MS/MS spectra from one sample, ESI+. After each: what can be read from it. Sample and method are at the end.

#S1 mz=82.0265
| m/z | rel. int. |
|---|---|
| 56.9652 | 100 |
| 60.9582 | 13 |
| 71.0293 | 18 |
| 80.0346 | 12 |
Unassigned. Elutes at 17 s.

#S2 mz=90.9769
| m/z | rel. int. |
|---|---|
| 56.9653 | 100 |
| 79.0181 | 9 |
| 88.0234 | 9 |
Not annotated. Elutes at 29 s.

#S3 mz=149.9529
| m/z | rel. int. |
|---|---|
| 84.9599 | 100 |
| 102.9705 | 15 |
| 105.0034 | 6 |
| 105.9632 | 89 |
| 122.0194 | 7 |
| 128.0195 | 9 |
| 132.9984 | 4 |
Unassigned. Elutes at 36 s.

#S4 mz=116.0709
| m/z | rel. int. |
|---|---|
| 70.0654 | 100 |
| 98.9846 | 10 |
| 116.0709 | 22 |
Best structure, with high confidence: Proline, O=C(O)C1CCCN1 (C5H9NO2, [M+H]+). Likely class: Carboxylic acids and derivatives. Elutes at 41 s.
Chance of each structure for C5H9NO2 [M+H]+: Proline, O=C(O)C1CCCN1, p=0.91; not listed, p=0.09
Peak formulas, by exact mass: m/z 70.0654 C4H8N+ pyrrolinium (proline/pyrrolidine immonium); m/z 116.0709 precursor

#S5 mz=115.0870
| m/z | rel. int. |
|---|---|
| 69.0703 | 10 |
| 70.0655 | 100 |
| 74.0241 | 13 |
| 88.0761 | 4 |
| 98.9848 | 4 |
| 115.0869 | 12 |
Ion C5H11N2O+, likely [M+H]+ of C5H10N2O; structure open. Likely class: Carboxylic acids and derivatives. Elutes at 42 s.
Chance of each structure for C5H10N2O [M+H]+: prolinamide, NC(=O)C1CCCN1, p=0.28; 3-aminopiperidin-2-one, NC1CCCNC1=O, p=0.04; not listed, p=0.68
Peak formulas, by exact mass: m/z 70.0655 C4H8N+ loss of CH3NO; m/z 88.0761 C4H10NO+ loss of HCN; m/z 115.0869 precursor

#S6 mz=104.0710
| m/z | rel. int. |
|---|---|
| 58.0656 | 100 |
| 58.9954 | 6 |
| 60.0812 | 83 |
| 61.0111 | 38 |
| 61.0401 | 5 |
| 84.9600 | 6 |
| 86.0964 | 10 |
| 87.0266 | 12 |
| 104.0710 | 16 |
Ion C4H10NO2+, likely [M+H]+ of C4H9NO2; structure open. Likely class: Carboxylic acids and derivatives. Elutes at 42 s.
Peak formulas, by exact mass: m/z 58.0656 C3H8N+ loss of CH2O2; m/z 60.0812 C3H10N+ loss of CO2; m/z 104.0710 precursor

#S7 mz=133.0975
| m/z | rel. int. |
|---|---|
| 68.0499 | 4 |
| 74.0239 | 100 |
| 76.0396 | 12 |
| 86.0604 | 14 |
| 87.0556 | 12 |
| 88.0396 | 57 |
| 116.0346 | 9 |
Ion formula C5H13N2O2+; adduct and structure open. Likely class: Carboxylic acids and derivatives. Elutes at 44 s.
Chance of each structure for C5H12N2O2 [M+H]+: 2,4-diaminopentanoic acid, CC(N)CC(N)C(=O)O, p=0.12; Ornithine, NCCCC(N)C(=O)O, p=0.04; not listed, p=0.84
Peak formulas, by exact mass: m/z 68.0499 C4H6N+ loss of CH7NO2; m/z 74.0239 C2H4NO2+ loss of C3H9N; m/z 76.0396 C2H6NO2+ loss of C3H7N; m/z 86.0604 C4H8NO+ loss of CH5NO; m/z 87.0556 C3H7N2O+ loss of C2H6O; m/z 88.0396 C3H6NO2+ loss of C2H7N

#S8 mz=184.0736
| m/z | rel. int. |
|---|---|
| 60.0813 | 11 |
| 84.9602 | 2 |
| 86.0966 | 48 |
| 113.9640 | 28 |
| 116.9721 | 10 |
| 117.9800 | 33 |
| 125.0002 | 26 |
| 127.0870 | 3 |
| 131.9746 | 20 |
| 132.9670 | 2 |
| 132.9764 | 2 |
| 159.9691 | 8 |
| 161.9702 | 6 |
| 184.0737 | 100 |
[M+H]+ of Phosphocholine (C5H14NO4P); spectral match. C[N+](C)(C)CCOP(=O)([O-])O. Class: Organic nitrogen compounds / Organonitrogen compounds. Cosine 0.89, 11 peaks. Elutes at 48 s.
Peak formulas, by exact mass: m/z 60.0813 C3H10N+ protonated trimethylamine; m/z 86.0966 C5H12N+ loss of H3PO4; m/z 125.0002 C2H6O4P+ loss of C3H9N; m/z 184.0737 precursor

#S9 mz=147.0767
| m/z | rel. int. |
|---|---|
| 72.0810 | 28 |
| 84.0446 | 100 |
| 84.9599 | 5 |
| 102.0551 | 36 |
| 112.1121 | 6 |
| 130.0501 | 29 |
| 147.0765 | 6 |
Formula C5H10N2O3, ion [M+H]+. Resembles Glutamine (N=C(O)CCC(N)C(=O)O) but not peak for peak; possibly an isomer. Compound class: Organic acids and derivatives > Carboxylic acids and derivatives. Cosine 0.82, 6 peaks. Elutes at 49 s.
Peak formulas, by exact mass: m/z 84.0446 C4H6NO+ loss of CH5NO2; m/z 102.0551 C4H8NO2+ loss of CH3NO; m/z 130.0501 C5H8NO3+ loss of NH3; m/z 147.0765 precursor

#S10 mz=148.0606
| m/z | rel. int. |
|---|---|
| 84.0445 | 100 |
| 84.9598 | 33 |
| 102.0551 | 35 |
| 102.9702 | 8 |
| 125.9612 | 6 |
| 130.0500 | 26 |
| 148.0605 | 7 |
Best structure, with high confidence: glutamic acid, NC(CCC(=O)O)C(=O)O (C5H9NO4, [M+H]+). Likely class: Carboxylic acids and derivatives. Elutes at 49 s.
Chance of each structure for C5H9NO4 [M+H]+: glutamic acid, NC(CCC(=O)O)C(=O)O, p=0.91; not listed, p=0.09
Peak formulas, by exact mass: m/z 84.0445 C4H6NO+ loss of CH2O2 + H2O; m/z 102.0551 C4H8NO2+ loss of CH2O2; m/z 130.0500 C5H8NO3+ loss of H2O; m/z 148.0605 precursor

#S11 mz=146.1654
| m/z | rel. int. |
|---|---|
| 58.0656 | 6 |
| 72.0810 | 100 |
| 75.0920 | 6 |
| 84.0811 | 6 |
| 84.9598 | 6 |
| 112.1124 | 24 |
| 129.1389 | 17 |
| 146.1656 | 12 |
C7H19N3, seen as [M+H]+. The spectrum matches spermidine, NCCCCNCCCN (MSI level 2). Class: Organic nitrogen compounds / Organonitrogen compounds. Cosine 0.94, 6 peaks. Elutes at 50 s.
Peak formulas, by exact mass: m/z 58.0656 C3H8N+ loss of C4H12N2; m/z 72.0810 C4H10N+ loss of C3H10N2; m/z 75.0920 C3H11N2+ loss of C4H9N; m/z 129.1389 C7H17N2+ loss of NH3; m/z 146.1656 precursor

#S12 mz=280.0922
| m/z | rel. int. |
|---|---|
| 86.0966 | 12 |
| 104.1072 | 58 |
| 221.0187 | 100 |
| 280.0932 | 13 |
Best structure, with high confidence: Glycero-3-phosphocholine, C[N+](C)(C)CCOP(=O)([O-])OCC(O)CO (C8H20NO6P, [M+Na]+). Likely class: Glycerophospholipids. Elutes at 51 s.
Chance of each structure for C8H20NO6P [M+Na]+: Glycero-3-phosphocholine, C[N+](C)(C)CCOP(=O)([O-])OCC(O)CO, p=0.98; not listed, p=0.02
Peak formulas, by exact mass: m/z 86.0966 C5H12N+; m/z 104.1072 C5H14NO+ choline; m/z 221.0187 C5H11NaO6P+ loss of C3H9N; m/z 280.0932 precursor

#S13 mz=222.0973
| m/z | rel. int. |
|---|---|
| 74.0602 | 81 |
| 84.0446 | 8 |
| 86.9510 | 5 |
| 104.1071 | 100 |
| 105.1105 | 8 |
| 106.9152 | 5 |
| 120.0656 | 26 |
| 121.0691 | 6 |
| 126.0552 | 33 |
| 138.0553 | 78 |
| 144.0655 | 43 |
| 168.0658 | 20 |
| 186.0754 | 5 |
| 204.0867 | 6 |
Ion C8H16NO6+, likely [M+H]+ of C8H15NO6; structure open. Likely class: Organooxygen compounds. Elutes at 51 s.
Chance of each structure for C8H15NO6 [M+H]+: N-Acetyl-D-Mannosamine, CC(=O)NC(C=O)C(O)C(O)C(O)CO, p=0.19; N-acetylglucosamine, CC(=O)NC1C(O)OC(CO)C(O)C1O, p=0.11; CN(C=O)C1C(O)OC(CO)C(O)C1O, p=0.05; not listed, p=0.65
Peak formulas, by exact mass: m/z 74.0602 C3H8NO+; m/z 84.0446 C4H6NO+; m/z 104.1071 C5H14NO+; m/z 120.0656 C4H10NO3+; m/z 126.0552 C6H8NO2+ loss of C2H8O4; m/z 138.0553 C7H8NO2+ loss of CH8O4; m/z 144.0655 C6H10NO3+ loss of C2H6O3; m/z 168.0658 C8H10NO3+ loss of 3 H2O; m/z 204.0867 C8H14NO5+ loss of H2O

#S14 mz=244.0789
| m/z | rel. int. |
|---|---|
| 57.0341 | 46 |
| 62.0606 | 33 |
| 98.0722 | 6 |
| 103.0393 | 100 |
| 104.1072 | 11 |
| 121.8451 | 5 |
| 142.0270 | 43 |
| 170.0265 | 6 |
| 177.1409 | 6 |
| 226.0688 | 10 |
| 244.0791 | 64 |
Ion C8H15NNaO6+, likely [M+Na]+ of C8H15NO6; structure open. Likely class: Organooxygen compounds. This ion alone may not settle the call. Elutes at 52 s.
Peak formulas, by exact mass: m/z 57.0341 C3H5O+; m/z 62.0606 C2H8NO+; m/z 103.0393 C4H7O3+; m/z 104.1072 C5H14NO+; m/z 226.0688 C8H13NNaO5+ loss of H2O; m/z 244.0791 precursor

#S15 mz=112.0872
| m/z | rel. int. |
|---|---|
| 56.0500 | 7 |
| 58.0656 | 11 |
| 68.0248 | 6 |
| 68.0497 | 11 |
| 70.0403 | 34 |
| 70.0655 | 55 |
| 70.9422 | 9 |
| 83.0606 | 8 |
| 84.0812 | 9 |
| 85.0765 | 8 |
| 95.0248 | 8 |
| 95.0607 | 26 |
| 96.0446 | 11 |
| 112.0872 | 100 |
Ion formula C5H10N3+; adduct and structure open. May be an in-source fragment. Elutes at 53 s.
Peak formulas, by exact mass: m/z 56.0500 C3H6N+ loss of C2H4N2; m/z 58.0656 C3H8N+ loss of C2H2N2; m/z 68.0497 C4H6N+ loss of CH4N2; m/z 70.0655 C4H8N+ loss of CH2N2; m/z 83.0606 C4H7N2+ loss of CH3N; m/z 85.0765 C4H9N2+ loss of HCN; m/z 95.0607 C5H7N2+ loss of NH3; m/z 112.0872 precursor

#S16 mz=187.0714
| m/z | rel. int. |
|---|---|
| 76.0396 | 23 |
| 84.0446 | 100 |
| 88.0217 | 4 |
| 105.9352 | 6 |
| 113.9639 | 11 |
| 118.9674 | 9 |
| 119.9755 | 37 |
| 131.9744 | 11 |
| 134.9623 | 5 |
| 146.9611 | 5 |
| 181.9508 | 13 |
Ion formula C7H11N2O4+; adduct and structure open. Likely class: Carboxylic acids and derivatives. Elutes at 56 s.
Chance of each structure: NC(CCC(=O)O)C(=O)NCC(=O)O as [M+H-H2O]+, p=0.07; Pyroglutamylglycine, O=C(O)CNC(=O)C1CCC(O)=N1 as [M+H]+, p=0.04; not listed, p=0.89
Peak formulas, by exact mass: m/z 76.0396 C2H6NO2+; m/z 84.0446 C4H6NO+

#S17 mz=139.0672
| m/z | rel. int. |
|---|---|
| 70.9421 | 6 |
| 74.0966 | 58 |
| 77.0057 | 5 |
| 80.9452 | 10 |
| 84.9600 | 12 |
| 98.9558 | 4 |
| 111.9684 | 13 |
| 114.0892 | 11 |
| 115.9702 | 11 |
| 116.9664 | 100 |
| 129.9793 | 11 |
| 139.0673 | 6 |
Not annotated. Elutes at 61 s.

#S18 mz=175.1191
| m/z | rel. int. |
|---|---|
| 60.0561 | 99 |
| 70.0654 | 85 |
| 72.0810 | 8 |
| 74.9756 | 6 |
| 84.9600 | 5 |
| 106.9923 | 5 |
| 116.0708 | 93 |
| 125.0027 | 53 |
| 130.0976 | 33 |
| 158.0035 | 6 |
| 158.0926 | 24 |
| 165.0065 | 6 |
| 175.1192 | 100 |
Level 2: Arginine | C6H14N4O2 | [M+H]+ | NC(N)=NCCCC(N)C(=O)O. Belongs to Organic acids and derivatives > Carboxylic acids and derivatives. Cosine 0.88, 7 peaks. Elutes at 71 s.
Peak formulas, by exact mass: m/z 70.0654 C4H8N+; m/z 72.0810 C4H10N+; m/z 116.0708 C5H10NO2+ loss of CH5N3; m/z 130.0976 C5H12N3O+ loss of CH3NO; m/z 158.0926 C6H12N3O2+ loss of NH3; m/z 175.1192 precursor

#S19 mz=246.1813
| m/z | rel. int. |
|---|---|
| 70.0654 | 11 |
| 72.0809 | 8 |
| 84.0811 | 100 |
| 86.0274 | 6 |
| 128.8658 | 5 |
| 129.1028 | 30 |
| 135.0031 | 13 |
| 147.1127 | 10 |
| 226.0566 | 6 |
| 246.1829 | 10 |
Ion C11H24N3O3+, likely [M+H]+ of C11H23N3O3; structure open. Likely class: Carboxylic acids and derivatives. Elutes at 77 s.
Chance of each structure for C11H23N3O3 [M+H]+: Lysylvaline, CC(C)C(NC(=O)C(N)CCCCN)C(=O)O, p=0.30; Valyllysine, CC(C)C(N)C(=O)NC(CCCCN)C(=O)O, p=0.05; not listed, p=0.65
Peak formulas, by exact mass: m/z 70.0654 C4H8N+; m/z 72.0809 C4H10N+; m/z 84.0811 C5H10N+; m/z 129.1028 C6H13N2O+; m/z 147.1127 C6H15N2O2+ loss of C5H9NO; m/z 246.1829 precursor

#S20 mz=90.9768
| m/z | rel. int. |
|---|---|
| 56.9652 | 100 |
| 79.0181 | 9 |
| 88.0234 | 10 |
Not annotated. Elutes at 82 s.

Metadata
Method: positive mode, data-dependent MS2, Q Exactive
Run type: pooled QC
Project: Metabolomics Workbench ST000288 - GNPS - Metabolomic profiling of AML Cell Lines
Keywords: Metabolomics Workbench, ST000288, In vitro study
